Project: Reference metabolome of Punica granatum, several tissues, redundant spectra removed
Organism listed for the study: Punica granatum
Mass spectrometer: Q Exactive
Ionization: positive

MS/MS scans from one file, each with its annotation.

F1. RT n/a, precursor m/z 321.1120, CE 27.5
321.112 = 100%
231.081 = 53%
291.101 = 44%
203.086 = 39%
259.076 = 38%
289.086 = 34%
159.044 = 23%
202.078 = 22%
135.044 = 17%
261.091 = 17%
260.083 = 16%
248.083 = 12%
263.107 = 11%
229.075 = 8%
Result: Ion formula C20H17O4+; adduct and structure open. Confidence 0.99.
Ranked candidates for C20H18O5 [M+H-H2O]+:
COc1cc(C=CCO)cc2cc(Cc3ccc4c(c3)OCO4)oc12, p=13%
COc1cc(C=CCO)cc2c(C)c(-c3ccc4c(c3)OCO4)oc12 (in silico), p=3%
not listed, p=84%
Fragment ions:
135.044 = C8H7O2+
159.044 = C10H7O2+
202.078 = C16H10+•
203.086 = C16H11+
231.081 = C17H11O+ (loss of C3H6O3)
248.083 = C17H12O2+•
259.076 = C18H11O2+ (loss of C2H6O2)
260.083 = C18H12O2+•
261.091 = C18H13O2+ (loss of C2H4O2)
263.107 = C18H15O2+ (loss of C2H2O2)
289.086 = C19H13O3+ (loss of CH4O)
291.101 = C19H15O3+ (loss of CH2O)
321.112 = precursor

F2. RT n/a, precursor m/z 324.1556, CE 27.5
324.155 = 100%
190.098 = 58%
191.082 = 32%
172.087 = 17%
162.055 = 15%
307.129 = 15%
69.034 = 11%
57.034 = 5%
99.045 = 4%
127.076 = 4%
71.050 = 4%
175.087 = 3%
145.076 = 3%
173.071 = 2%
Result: Ion C15H22N3O5+, likely [M+H]+ of C15H21N3O5; structure open. Confidence 0.82.
Fragment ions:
57.034 = C3H5O+
69.034 = C4H5O+
71.050 = C4H7O+
99.045 = C5H7O2+
127.076 = C7H11O2+
145.076 = C9H9N2+
162.055 = C9H8NO2+
172.087 = C10H10N3+
175.087 = C10H11N2O+
190.098 = C10H12N3O+
191.082 = C10H11N2O2+
307.129 = C15H19N2O5+ (loss of NH3)
324.155 = precursor

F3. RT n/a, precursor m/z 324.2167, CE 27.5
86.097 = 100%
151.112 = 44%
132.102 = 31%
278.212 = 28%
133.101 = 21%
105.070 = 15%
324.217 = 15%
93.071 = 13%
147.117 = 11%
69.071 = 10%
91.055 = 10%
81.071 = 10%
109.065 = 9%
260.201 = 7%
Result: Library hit: JA-L-Ile; C18H29NO4; [M+H]+; CCC=CCC1C(=O)CCC1CC(=O)NC(C(=O)O)C(C)CC. Isomers are not excluded.
Fragment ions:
69.071 = C5H9+
81.071 = C6H9+
86.097 = C5H12N+
91.055 = C7H7+
93.071 = C7H9+
105.070 = C8H9+
109.065 = C7H9O+
132.102 = C6H14NO2+
133.101 = C10H13+
147.117 = C11H15+
151.112 = C10H15O+
260.201 = C17H26NO+ (loss of CH2O2 + H2O)
278.212 = C17H28NO2+ (loss of CH2O2)
324.217 = precursor

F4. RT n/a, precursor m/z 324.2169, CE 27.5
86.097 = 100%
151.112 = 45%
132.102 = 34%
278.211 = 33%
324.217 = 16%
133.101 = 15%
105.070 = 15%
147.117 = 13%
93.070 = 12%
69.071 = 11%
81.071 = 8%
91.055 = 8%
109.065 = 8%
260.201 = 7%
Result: C18H29NO4, seen as [M+H]+. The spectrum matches JA-L-Ile, CCC=CCC1C(=O)CCC1CC(=O)NC(C(=O)O)C(C)CC (MSI level 2). A positional isomer or stereoisomer could give the same spectrum.
Fragment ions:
69.071 = C5H9+
81.071 = C6H9+
86.097 = C5H12N+
91.055 = C7H7+
93.070 = C7H9+
105.070 = C8H9+
109.065 = C7H9O+
132.102 = C6H14NO2+
133.101 = C10H13+
147.117 = C11H15+
151.112 = C10H15O+
260.201 = C17H26NO+ (loss of CH2O2 + H2O)
278.211 = C17H28NO2+ (loss of CH2O2)
324.217 = precursor

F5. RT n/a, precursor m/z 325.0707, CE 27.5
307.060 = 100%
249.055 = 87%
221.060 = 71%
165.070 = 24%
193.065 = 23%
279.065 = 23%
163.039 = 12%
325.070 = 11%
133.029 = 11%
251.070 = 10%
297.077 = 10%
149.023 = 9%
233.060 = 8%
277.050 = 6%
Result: Ion C18H13O6+, likely [M+H]+ of C18H12O6; structure open. Confidence 0.84.
Fragment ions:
133.029 = C8H5O2+
149.023 = C8H5O3+
163.039 = C9H7O3+
165.070 = C13H9+
193.065 = C14H9O+
221.060 = C15H9O2+
233.060 = C16H9O2+ (loss of C2H4O4)
249.055 = C16H9O3+ (loss of C2H4O3)
277.050 = C17H9O4+ (loss of CH4O2)
279.065 = C17H11O4+ (loss of CH2O2)
297.077 = C17H13O5+ (loss of CO)
307.060 = C18H11O5+ (loss of H2O)
325.070 = precursor
